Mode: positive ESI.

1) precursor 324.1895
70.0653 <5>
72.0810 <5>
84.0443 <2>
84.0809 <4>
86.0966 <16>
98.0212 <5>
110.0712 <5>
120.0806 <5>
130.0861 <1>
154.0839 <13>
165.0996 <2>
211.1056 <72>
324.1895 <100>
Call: C14H27N3NaO4+; most likely C14H27N3O4 as [M+Na]+. No structure assigned. Eluted at 161 s.
Fragment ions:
  70.0653 C4H8N+
  72.0810 C4H10N+
  84.0809 C5H10N+
  86.0966 C5H12N+
  98.0212 C2H5NNaO2+
  110.0712 C5H8N3+
  120.0806 C8H10N+
  154.0839 C6H13NNaO2+
  211.1056 C8H16N2NaO3+
  324.1895 C14H27N3NaO4+ (precursor)

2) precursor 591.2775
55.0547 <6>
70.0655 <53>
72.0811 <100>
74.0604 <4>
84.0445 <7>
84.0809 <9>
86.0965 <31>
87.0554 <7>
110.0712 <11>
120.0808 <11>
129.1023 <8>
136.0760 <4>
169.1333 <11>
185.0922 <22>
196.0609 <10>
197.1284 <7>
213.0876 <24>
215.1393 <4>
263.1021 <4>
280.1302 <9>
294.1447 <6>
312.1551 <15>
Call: The ion is C27H39N6O9+. Eluted at 164 s.
Fragment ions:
  55.0547 C4H7+
  70.0655 C4H8N+
  72.0811 C4H10N+
  74.0604 C3H8NO+
  84.0445 C4H6NO+
  84.0809 C5H10N+
  86.0965 C5H12N+
  87.0554 C3H7N2O+
  110.0712 C5H8N3+
  120.0808 C8H10N+
  129.1023 C6H13N2O+
  169.1333 C9H17N2O+
  185.0922 C8H13N2O3+
  196.0609 C9H10NO4+
  197.1284 C10H17N2O2+
  263.1021 C13H15N2O4+
  280.1302 C13H18N3O4+
  294.1447 C14H20N3O4+
  312.1551 C14H22N3O5+

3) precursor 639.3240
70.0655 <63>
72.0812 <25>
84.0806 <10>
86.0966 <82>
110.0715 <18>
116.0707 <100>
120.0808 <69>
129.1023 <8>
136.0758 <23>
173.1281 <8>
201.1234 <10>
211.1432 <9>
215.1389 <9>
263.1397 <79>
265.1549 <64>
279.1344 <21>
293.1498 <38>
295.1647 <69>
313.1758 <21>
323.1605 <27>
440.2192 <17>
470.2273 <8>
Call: C30H47N4O11+; most likely C30H46N4O11 as [M+H]+. No structure assigned. Eluted at 168 s.
Structure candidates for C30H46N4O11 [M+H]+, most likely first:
  CC(C)CC(NC(=O)C(NCC(=O)C(O)C(O)C(O)CO)C(C)O)C(=O)NC(Cc1ccccc1)C(=O)N1CCCC1C(=O)O (in silico): 11%
  CCC(C)C(NC(=O)C(NCC(=O)C(O)C(O)C(O)CO)C(C)O)C(=O)NC(Cc1ccccc1)C(=O)N1CCCC1C(=O)O (in silico): 10%
  other: 79%
Fragment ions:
  70.0655 C4H8N+
  72.0812 C4H10N+
  84.0806 C5H10N+
  86.0966 C5H12N+
  110.0715 C5H8N3+
  116.0707 C5H10NO2+
  120.0808 C8H10N+
  129.1023 C6H13N2O+
  136.0758 C8H10NO+
  173.1281 C8H17N2O2+
  201.1234 C9H17N2O3+
  215.1389 C10H19N2O3+
  263.1397 C14H19N2O3+
  265.1549 C14H21N2O3+
  279.1344 C14H19N2O4+
  293.1498 C15H21N2O4+
  295.1647 C15H23N2O4+
  313.1758 C15H25N2O5+
  323.1605 C16H23N2O5+
  440.2192 C26H32O6+•

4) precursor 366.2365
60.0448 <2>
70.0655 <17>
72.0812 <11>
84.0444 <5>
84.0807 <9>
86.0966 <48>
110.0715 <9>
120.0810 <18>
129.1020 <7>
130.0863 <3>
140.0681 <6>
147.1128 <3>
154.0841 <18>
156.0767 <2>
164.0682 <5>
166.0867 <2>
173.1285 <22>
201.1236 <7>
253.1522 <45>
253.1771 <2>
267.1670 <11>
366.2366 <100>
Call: C17H33N3NaO4+; most likely C17H33N3O4 as [M+Na]+. No structure assigned. Eluted at 169 s.
Fragment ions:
  70.0655 C4H8N+
  72.0812 C4H10N+
  84.0444 C4H6NO+
  84.0807 C5H10N+
  86.0966 C5H12N+
  110.0715 C5H8N3+
  120.0810 C8H10N+
  129.1020 C6H13N2O+
  130.0863 C6H12NO2+
  140.0681 C5H11NNaO2+
  147.1128 C6H15N2O2+
  154.0841 C6H13NNaO2+
  156.0767 C6H10N3O2+
  164.0682 C7H11NNaO2+
  166.0867 C9H12NO2+
  173.1285 C8H17N2O2+
  201.1236 C9H17N2O3+
  253.1522 C11H22N2NaO3+
  253.1771 C13H26NaO3+
  366.2366 C17H33N3NaO4+ (precursor)

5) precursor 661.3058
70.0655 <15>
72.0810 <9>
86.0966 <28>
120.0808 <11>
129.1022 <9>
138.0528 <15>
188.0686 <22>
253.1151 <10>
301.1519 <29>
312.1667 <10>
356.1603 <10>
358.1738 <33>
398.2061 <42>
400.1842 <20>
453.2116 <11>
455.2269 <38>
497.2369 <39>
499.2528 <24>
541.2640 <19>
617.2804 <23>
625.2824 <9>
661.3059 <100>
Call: C30H46N4NaO11+; most likely C30H46N4O11 as [M+Na]+. No structure assigned. Likely class: Carboxylic acids and derivatives. Eluted at 175 s.
Structure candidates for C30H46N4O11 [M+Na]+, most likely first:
  CC(C)CC(NC(=O)C(NCC(=O)C(O)C(O)C(O)CO)C(C)O)C(=O)NC(Cc1ccccc1)C(=O)N1CCCC1C(=O)O (in silico): 15%
  other: 85%
Fragment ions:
  70.0655 C4H8N+
  72.0810 C4H10N+
  86.0966 C5H12N+
  120.0808 C8H10N+
  129.1022 C6H13N2O+
  138.0528 C5H9NNaO2+
  188.0686 C9H11NNaO2+
  356.1603 C19H22N3O4+
  358.1738 C17H25N3NaO4+
  398.2061 C20H29N3NaO4+
  400.1842 C19H27N3NaO5+
  499.2528 C24H36N4NaO6+
  661.3059 C30H46N4NaO11+ (precursor)

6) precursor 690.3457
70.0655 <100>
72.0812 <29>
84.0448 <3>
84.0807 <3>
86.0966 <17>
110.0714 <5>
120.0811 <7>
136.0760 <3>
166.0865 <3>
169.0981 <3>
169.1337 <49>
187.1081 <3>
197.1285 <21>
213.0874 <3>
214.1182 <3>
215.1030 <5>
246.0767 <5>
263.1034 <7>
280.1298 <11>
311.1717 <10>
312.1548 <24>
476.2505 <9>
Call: C32H48N7O10+; most likely C32H47N7O10 as [M+H]+. No structure assigned. Eluted at 177 s.
Structure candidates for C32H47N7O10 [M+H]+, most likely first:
  CC(C)C(N)C(=O)NC(CC(=O)O)C(=O)N1CCCC1C(=O)NC(C(=O)NC(CC(N)=O)C(=O)NC(Cc1ccccc1)C(=O)O)C(C)C (in silico): 15%
  other: 85%
Fragment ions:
  70.0655 C4H8N+
  72.0812 C4H10N+
  86.0966 C5H12N+
  110.0714 C5H8N3+
  120.0811 C8H10N+
  169.1337 C9H17N2O+
  197.1285 C10H17N2O2+
  215.1030 C9H15N2O4+
  311.1717 C14H23N4O4+
  312.1548 C14H22N3O5+

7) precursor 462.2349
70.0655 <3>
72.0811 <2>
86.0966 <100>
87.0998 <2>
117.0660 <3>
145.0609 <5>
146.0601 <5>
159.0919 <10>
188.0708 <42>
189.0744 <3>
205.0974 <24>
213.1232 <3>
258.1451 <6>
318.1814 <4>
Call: C22H32N5O6+; most likely C22H31N5O6 as [M+H]+. No structure assigned. Eluted at 181 s.
Fragment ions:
  86.0966 C5H12N+
  145.0609 C5H9N2O3+
  146.0601 C9H8NO+
  159.0919 C10H11N2+
  188.0708 C11H10NO2+
  205.0974 C11H13N2O2+
  258.1451 C11H20N3O4+
  318.1814 C17H24N3O3+

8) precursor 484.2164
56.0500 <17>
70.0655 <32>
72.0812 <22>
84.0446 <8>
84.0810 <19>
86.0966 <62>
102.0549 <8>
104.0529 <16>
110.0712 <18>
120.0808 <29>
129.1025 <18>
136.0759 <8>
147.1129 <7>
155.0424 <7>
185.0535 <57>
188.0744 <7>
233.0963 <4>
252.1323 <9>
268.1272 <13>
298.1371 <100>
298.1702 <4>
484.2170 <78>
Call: C22H31N5NaO6+; most likely C22H31N5O6 as [M+Na]+. No structure assigned. Likely class: Polypeptides. Another ion of the same compound would help confirm this. Eluted at 182 s.
Fragment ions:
  56.0500 C3H6N+
  70.0655 C4H8N+
  72.0812 C4H10N+
  84.0446 C4H6NO+
  84.0810 C5H10N+
  86.0966 C5H12N+
  102.0549 C4H8NO2+
  110.0712 C5H8N3+
  120.0808 C8H10N+
  129.1025 C6H13N2O+
  136.0759 C8H10NO+
  147.1129 C6H15N2O2+
  155.0424 C4H8N2NaO3+
  185.0535 C5H10N2NaO4+
  233.0963 C17H13O+
  252.1323 C10H19N3NaO3+
  268.1272 C10H19N3NaO4+
  298.1371 C11H21N3NaO5+
  484.2170 C22H31N5NaO6+ (precursor)

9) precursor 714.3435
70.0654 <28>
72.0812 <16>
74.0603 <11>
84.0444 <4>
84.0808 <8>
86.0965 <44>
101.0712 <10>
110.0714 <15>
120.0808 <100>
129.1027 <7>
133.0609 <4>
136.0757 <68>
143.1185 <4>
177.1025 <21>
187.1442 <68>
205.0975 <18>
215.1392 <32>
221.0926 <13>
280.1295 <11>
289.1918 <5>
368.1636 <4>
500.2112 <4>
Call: C34H48N7O10+; most likely C34H47N7O10 as [M+H]+. No structure assigned. Eluted at 183 s.
Structure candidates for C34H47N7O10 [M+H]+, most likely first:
  CC(C)CC(NC(=O)C(N)C(C)O)C(=O)NC(Cc1ccc(O)cc1)C(=O)NCC(=O)NC(Cc1ccccc1)C(=O)NC(CC(N)=O)C(=O)O (in silico): 17%
  other: 83%
Fragment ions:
  70.0654 C4H8N+
  72.0812 C4H10N+
  74.0603 C3H8NO+
  84.0444 C4H6NO+
  84.0808 C5H10N+
  86.0965 C5H12N+
  101.0712 C4H9N2O+
  110.0714 C5H8N3+
  120.0808 C8H10N+
  129.1027 C6H13N2O+
  136.0757 C8H10NO+
  177.1025 C10H13N2O+
  187.1442 C9H19N2O2+
  205.0975 C11H13N2O2+
  215.1392 C10H19N2O3+
  221.0926 C11H13N2O3+
  280.1295 C13H18N3O4+
  289.1918 C17H25N2O2+

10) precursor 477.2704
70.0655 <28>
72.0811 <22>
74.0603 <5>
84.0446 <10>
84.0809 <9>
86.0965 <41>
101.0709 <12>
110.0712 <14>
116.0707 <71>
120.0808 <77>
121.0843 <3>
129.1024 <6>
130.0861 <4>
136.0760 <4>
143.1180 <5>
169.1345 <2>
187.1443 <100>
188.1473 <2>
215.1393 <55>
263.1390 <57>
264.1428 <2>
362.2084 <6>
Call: C24H37N4O6+; most likely C24H36N4O6 as [M+H]+. No structure assigned. Likely class: Polypeptides. Eluted at 183 s.
Structure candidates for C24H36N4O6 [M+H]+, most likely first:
  CCC(C)C(NC(=O)C(N)C(C)O)C(=O)NC(Cc1ccccc1)C(=O)N1CCCC1C(=O)O (in silico): 19%
  CC(C)CC(NC(=O)C(N)C(C)O)C(=O)NC(Cc1ccccc1)C(=O)N1CCCC1C(=O)O (in silico): 3%
  other: 78%
Fragment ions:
  70.0655 C4H8N+
  72.0811 C4H10N+
  74.0603 C3H8NO+
  84.0446 C4H6NO+
  84.0809 C5H10N+
  86.0965 C5H12N+
  101.0709 C4H9N2O+
  110.0712 C5H8N3+
  116.0707 C5H10NO2+
  120.0808 C8H10N+
  129.1024 C6H13N2O+
  130.0861 C6H12NO2+
  136.0760 C8H10NO+
  143.1180 C7H15N2O+
  187.1443 C9H19N2O2+
  215.1393 C10H19N2O3+
  263.1390 C14H19N2O3+
  362.2084 C19H28N3O4+

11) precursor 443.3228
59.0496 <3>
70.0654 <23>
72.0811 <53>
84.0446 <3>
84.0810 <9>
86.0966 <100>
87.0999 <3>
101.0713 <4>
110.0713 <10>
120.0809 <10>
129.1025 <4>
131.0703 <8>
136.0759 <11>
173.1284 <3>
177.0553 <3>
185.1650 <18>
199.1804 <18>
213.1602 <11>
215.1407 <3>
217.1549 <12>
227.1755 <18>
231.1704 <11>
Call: C22H43N4O5+; most likely C22H42N4O5 as [M+H]+. No structure assigned. Eluted at 191 s.
Structure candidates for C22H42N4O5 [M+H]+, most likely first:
  CCC(C)C(N)C(=O)NC(C(=O)NC(C(=O)NC(C(=O)O)C(C)C)C(C)C)C(C)CC: 20%
  CCC(C)C(NC(=O)C(N)CC(C)C)C(=O)NC(C(=O)NC(C(=O)O)C(C)C)C(C)C (in silico): 7%
  CCC(C)C(N)C(=O)NC(CC(C)C)C(=O)NC(C(=O)NC(C(=O)O)C(C)C)C(C)C (in silico): 4%
  other: 69%
Fragment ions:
  70.0654 C4H8N+
  72.0811 C4H10N+
  84.0810 C5H10N+
  86.0966 C5H12N+
  101.0713 C4H9N2O+
  110.0713 C5H8N3+
  120.0809 C8H10N+
  129.1025 C6H13N2O+
  131.0703 C6H11O3+
  136.0759 C8H10NO+
  185.1650 C10H21N2O+
  199.1804 C11H23N2O+
  213.1602 C11H21N2O2+
  217.1549 C10H21N2O3+
  227.1755 C12H23N2O2+
  231.1704 C11H23N2O3+

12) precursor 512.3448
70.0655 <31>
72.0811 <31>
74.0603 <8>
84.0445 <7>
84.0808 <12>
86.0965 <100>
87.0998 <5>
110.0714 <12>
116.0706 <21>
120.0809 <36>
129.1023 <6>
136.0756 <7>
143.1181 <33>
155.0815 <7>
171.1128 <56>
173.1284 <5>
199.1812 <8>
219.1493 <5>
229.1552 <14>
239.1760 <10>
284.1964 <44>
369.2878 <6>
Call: C25H46N5O6+; most likely C25H45N5O6 as [M+H]+. No structure assigned. Eluted at 191 s.
Fragment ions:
  70.0655 C4H8N+
  72.0811 C4H10N+
  74.0603 C3H8NO+
  84.0445 C4H6NO+
  84.0808 C5H10N+
  86.0965 C5H12N+
  110.0714 C5H8N3+
  116.0706 C5H10NO2+
  120.0809 C8H10N+
  129.1023 C6H13N2O+
  136.0756 C8H10NO+
  143.1181 C7H15N2O+
  155.0815 C7H11N2O2+
  171.1128 C8H15N2O2+
  173.1284 C8H17N2O2+
  199.1812 C11H23N2O+
  219.1493 C13H19N2O+
  229.1552 C11H21N2O3+
  239.1760 C13H23N2O2+
  284.1964 C14H26N3O3+

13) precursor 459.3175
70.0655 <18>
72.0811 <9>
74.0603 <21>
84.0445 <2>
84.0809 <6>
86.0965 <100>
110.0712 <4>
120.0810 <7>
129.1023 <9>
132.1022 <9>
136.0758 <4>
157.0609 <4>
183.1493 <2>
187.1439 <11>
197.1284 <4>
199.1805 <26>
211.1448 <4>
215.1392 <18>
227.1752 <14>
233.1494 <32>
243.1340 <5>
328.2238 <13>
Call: C22H43N4O6+; most likely C22H42N4O6 as [M+H]+. No structure assigned. Eluted at 192 s.
Fragment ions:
  70.0655 C4H8N+
  72.0811 C4H10N+
  74.0603 C3H8NO+
  84.0809 C5H10N+
  86.0965 C5H12N+
  120.0810 C8H10N+
  129.1023 C6H13N2O+
  132.1022 C6H14NO2+
  157.0609 C6H9N2O3+
  187.1439 C9H19N2O2+
  199.1805 C11H23N2O+
  211.1448 C11H19N2O2+
  215.1392 C10H19N2O3+
  227.1752 C12H23N2O2+
  233.1494 C10H21N2O4+
  243.1340 C11H19N2O4+
  328.2238 C16H30N3O4+

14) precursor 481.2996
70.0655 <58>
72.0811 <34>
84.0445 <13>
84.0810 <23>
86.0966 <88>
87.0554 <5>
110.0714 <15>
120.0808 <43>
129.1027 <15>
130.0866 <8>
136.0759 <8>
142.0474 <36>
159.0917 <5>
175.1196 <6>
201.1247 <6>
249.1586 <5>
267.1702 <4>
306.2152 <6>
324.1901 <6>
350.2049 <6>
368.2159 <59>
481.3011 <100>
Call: C22H42N4NaO6+; most likely C22H42N4O6 as [M+Na]+. No structure assigned. Another ion of the same compound would help confirm this. Eluted at 192 s.
Fragment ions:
  70.0655 C4H8N+
  72.0811 C4H10N+
  84.0445 C4H6NO+
  84.0810 C5H10N+
  86.0966 C5H12N+
  87.0554 C3H7N2O+
  110.0714 C5H8N3+
  120.0808 C8H10N+
  129.1027 C6H13N2O+
  130.0866 C6H12NO2+
  136.0759 C8H10NO+
  142.0474 C4H9NNaO3+
  159.0917 C10H11N2+
  175.1196 C6H15N4O2+
  201.1247 C12H18NaO+
  267.1702 C14H23N2O3+
  306.2152 C15H29N3NaO2+
  324.1901 C14H27N3NaO4+
  350.2049 C16H29N3NaO4+
  368.2159 C16H31N3NaO5+
  481.3011 C22H42N4NaO6+ (precursor)

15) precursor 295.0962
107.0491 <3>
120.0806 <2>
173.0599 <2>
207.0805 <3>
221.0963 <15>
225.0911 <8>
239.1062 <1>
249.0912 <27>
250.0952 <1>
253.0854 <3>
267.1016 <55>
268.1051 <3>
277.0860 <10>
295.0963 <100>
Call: The ion is C18H15O4+. Eluted at 199 s.
Fragment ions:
  107.0491 C7H7O+
  207.0805 C15H11O+ loss of C3H4O3
  221.0963 C16H13O+ loss of C2H2O3
  225.0911 C15H13O2+ loss of C3H2O2
  249.0912 C17H13O2+ loss of CH2O2
  253.0854 C16H13O3+ loss of C2H2O
  267.1016 C17H15O3+ loss of CO
  277.0860 C18H13O3+ loss of H2O
  295.0963 C18H15O4+ (precursor)

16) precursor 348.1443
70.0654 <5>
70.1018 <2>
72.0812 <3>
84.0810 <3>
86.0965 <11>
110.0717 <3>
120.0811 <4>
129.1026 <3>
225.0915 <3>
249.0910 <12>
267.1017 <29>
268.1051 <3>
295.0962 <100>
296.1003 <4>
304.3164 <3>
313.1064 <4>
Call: The ion is C18H22NO6+. Eluted at 200 s.
Fragment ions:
  249.0910 C17H13O2+ loss of CH9NO4
  267.1017 C17H15O3+ loss of CH7NO3
  295.0962 C18H15O4+ loss of 2 H2O + NH3
  313.1064 C18H17O5+ loss of H2O + NH3

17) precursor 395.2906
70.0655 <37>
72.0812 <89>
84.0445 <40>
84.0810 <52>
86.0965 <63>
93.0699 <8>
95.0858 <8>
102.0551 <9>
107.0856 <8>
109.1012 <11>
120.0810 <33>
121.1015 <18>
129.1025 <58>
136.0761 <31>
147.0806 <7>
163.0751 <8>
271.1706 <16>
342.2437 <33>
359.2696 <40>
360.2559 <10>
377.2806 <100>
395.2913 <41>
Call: C22H39N2O4+; most likely C22H38N2O4 as [M+H]+. No structure assigned. Eluted at 201 s.
Fragment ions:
  70.0655 C4H8N+
  72.0812 C4H10N+
  84.0445 C4H6NO+
  84.0810 C5H10N+
  86.0965 C5H12N+
  93.0699 C7H9+
  95.0858 C7H11+
  102.0551 C4H8NO2+
  107.0856 C8H11+
  109.1012 C8H13+
  120.0810 C8H10N+
  121.1015 C9H13+
  129.1025 C6H13N2O+
  136.0761 C8H10NO+
  147.0806 C10H11O+
  163.0751 C10H11O2+
  342.2437 C22H32NO2+ loss of 2 H2O + NH3
  359.2696 C22H35N2O2+ loss of 2 H2O
  377.2806 C22H37N2O3+ loss of H2O
  395.2913 C22H39N2O4+ (precursor)

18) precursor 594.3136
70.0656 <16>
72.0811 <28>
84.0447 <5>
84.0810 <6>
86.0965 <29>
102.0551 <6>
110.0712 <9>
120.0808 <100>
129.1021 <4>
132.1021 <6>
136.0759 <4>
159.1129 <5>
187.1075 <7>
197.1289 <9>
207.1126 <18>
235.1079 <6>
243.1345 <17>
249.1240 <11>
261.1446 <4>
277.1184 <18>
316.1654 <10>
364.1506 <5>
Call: C28H44N5O9+; most likely C28H43N5O9 as [M+H]+. No structure assigned. Likely class: Carboxylic acids and derivatives. Eluted at 201 s.
Fragment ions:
  70.0656 C4H8N+
  72.0811 C4H10N+
  84.0447 C4H6NO+
  84.0810 C5H10N+
  86.0965 C5H12N+
  102.0551 C4H8NO2+
  110.0712 C5H8N3+
  120.0808 C8H10N+
  129.1021 C6H13N2O+
  132.1021 C6H14NO2+
  136.0759 C8H10NO+
  159.1129 C7H15N2O2+
  187.1075 C8H15N2O3+
  197.1289 C10H17N2O2+
  207.1126 C11H15N2O2+
  235.1079 C12H15N2O3+
  243.1345 C11H19N2O4+
  249.1240 C13H17N2O3+
  261.1446 C11H21N2O5+
  277.1184 C14H17N2O4+
  316.1654 C17H22N3O3+
  364.1506 C17H22N3O6+

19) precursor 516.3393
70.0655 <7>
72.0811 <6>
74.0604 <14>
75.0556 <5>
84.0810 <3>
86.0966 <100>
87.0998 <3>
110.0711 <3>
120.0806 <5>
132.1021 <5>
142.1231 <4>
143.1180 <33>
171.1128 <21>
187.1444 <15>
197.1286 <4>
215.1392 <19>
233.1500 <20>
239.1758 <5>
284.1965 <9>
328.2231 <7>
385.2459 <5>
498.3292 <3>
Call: C24H46N5O7+; most likely C24H45N5O7 as [M+H]+. No structure assigned. Eluted at 205 s.
Fragment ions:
  70.0655 C4H8N+
  72.0811 C4H10N+
  74.0604 C3H8NO+
  75.0556 C2H7N2O+
  86.0966 C5H12N+
  120.0806 C8H10N+
  132.1021 C6H14NO2+
  143.1180 C7H15N2O+
  171.1128 C8H15N2O2+
  187.1444 C9H19N2O2+
  197.1286 C10H17N2O2+
  215.1392 C10H19N2O3+
  233.1500 C10H21N2O4+
  239.1758 C13H23N2O2+
  284.1965 C14H26N3O3+
  328.2231 C16H30N3O4+

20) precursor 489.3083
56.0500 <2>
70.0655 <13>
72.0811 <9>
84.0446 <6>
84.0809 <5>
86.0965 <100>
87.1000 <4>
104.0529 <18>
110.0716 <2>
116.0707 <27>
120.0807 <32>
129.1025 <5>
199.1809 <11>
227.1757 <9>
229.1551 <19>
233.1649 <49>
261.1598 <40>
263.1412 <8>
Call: The ion is C26H41N4O5+. Likely class: Polypeptides. Eluted at 207 s.
Fragment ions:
  70.0655 C4H8N+
  72.0811 C4H10N+
  84.0446 C4H6NO+
  84.0809 C5H10N+
  86.0965 C5H12N+
  116.0707 C5H10NO2+
  120.0807 C8H10N+
  129.1025 C6H13N2O+
  199.1809 C11H23N2O+
  227.1757 C12H23N2O2+
  229.1551 C11H21N2O3+
  233.1649 C14H21N2O+
  261.1598 C15H21N2O2+

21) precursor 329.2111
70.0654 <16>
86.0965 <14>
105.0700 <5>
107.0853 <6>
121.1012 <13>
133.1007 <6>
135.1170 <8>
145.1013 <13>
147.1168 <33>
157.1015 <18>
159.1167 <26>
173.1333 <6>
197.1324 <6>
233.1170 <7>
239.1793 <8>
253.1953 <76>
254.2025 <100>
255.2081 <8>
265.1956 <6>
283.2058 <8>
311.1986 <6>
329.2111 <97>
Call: Level 4: C21H29O3+. Eluted at 209 s.
Fragment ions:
  105.0700 C8H9+
  107.0853 C8H11+
  121.1012 C9H13+
  133.1007 C10H13+
  135.1170 C10H15+
  145.1013 C11H13+
  147.1168 C11H15+
  157.1015 C12H13+
  159.1167 C12H15+
  173.1333 C13H17+
  197.1324 C15H17+
  233.1170 C14H17O3+ loss of C7H12
  239.1793 C18H23+ loss of C3H6O3
  253.1953 C19H25+ loss of C2H4O3
  254.2025 C19H26+•
  265.1956 C20H25+ loss of CH2O2 + H2O
  283.2058 C20H27O+ loss of CH2O2
  329.2111 C21H29O3+ (precursor)

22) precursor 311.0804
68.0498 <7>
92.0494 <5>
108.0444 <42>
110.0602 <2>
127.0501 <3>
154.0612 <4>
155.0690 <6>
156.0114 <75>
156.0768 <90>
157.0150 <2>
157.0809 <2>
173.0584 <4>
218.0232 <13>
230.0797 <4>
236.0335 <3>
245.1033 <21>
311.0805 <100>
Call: [M+H]+, C12H14N4O4S, COc1cc(NS(=O)(=O)c2ccc(N)cc2)nc(OC)n1, Sulfadimethoxine [level 2] Alternative with the same formula: Sulfadoxine (COc1ncnc(NS(=O)(=O)c2ccc(N)cc2)c1OC). Eluted at 211 s.
Fragment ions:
  92.0494 C6H6N+
  108.0444 C6H6NO+
  110.0602 C6H8NO+
  127.0501 C5H7N2O2+
  154.0612 C6H8N3O2+
  156.0114 C6H6NO2S+
  156.0768 C6H10N3O2+
  218.0232 C6H8N3O4S+ loss of C6H7N
  245.1033 C12H13N4O2+ loss of H2O2S
  311.0805 C12H15N4O4S+ (precursor)

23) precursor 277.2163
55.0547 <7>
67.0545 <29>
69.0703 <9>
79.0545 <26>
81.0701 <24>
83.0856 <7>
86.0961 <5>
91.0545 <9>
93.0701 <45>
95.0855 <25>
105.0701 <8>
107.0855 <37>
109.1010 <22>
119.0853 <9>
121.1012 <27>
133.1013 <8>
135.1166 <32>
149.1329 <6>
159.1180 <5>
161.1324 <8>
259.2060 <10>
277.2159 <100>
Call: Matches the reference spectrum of FA 18:3;O: C18H30O3, ion [M+H-H2O]+. Eluted at 222 s.
Fragment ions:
  55.0547 C4H7+
  67.0545 C5H7+
  69.0703 C5H9+
  79.0545 C6H7+
  81.0701 C6H9+
  83.0856 C6H11+
  91.0545 C7H7+
  93.0701 C7H9+
  95.0855 C7H11+
  105.0701 C8H9+
  107.0855 C8H11+
  109.1010 C8H13+
  119.0853 C9H11+
  121.1012 C9H13+
  133.1013 C10H13+
  135.1166 C10H15+
  149.1329 C11H17+
  161.1324 C12H17+
  277.2159 C18H29O2+ (precursor)

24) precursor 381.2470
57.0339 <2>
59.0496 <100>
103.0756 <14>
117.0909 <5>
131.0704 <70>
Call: C18H37O8+; most likely C18H36O8 as [M+H]+. No structure assigned. Eluted at 230 s.
Structure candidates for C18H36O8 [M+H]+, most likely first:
  CC(O)COC(C)COC(C)COC(C)COC(C)COC(C)C(=O)O (in silico): 18%
  CC(O)COC(C)COC(C)COC(C)C(=O)OC(C)COC(C)CO: 5%
  CC(O)COC(C)COC(C)COC(C)COC(C)COCCC(=O)O: 3%
  other: 74%
Fragment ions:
  59.0496 C3H7O+
  103.0756 C5H11O2+
  117.0909 C6H13O2+
  131.0704 C6H11O3+

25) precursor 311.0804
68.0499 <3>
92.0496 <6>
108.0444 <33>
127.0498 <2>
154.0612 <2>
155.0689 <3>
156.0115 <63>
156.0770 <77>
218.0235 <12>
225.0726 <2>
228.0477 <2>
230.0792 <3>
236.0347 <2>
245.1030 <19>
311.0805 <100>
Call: Neutral formula C12H14N4O4S ([M+H]+); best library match Sulfadimethoxine, SMILES COc1cc(NS(=O)(=O)c2ccc(N)cc2)nc(OC)n1. No standard was run, so an isomer is possible. Eluted at 241 s.
Fragment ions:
  92.0496 C6H6N+ (piece *c1ccc(N)cc1)
  108.0444 C6H6NO+
  127.0498 C5H7N2O2+
  154.0612 C6H8N3O2+ (piece *Nc1cc(OC)nc(OC)n1)
  156.0115 C6H6NO2S+ (piece *S(=O)(=O)c1ccc(N)cc1)
  156.0770 C6H10N3O2+ (piece *Nc1cc(OC)nc(OC)n1)
  218.0235 C6H8N3O4S+ (piece *S(=O)(=O)Nc1cc(OC)nc(OC)n1)
  245.1030 C12H13N4O2+ loss of H2O2S
  311.0805 C12H15N4O4S+ (precursor)

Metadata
Organism: Mus musculus
MS platform: Q Exactive
Run details: method: reverse phase C18, positive ESI, Q Exactive; material: caecum; extract: methanol-water (1:1)
Project: ABX 3D Mouse Plates 1-16
Tags: 3DMouse
MassIVE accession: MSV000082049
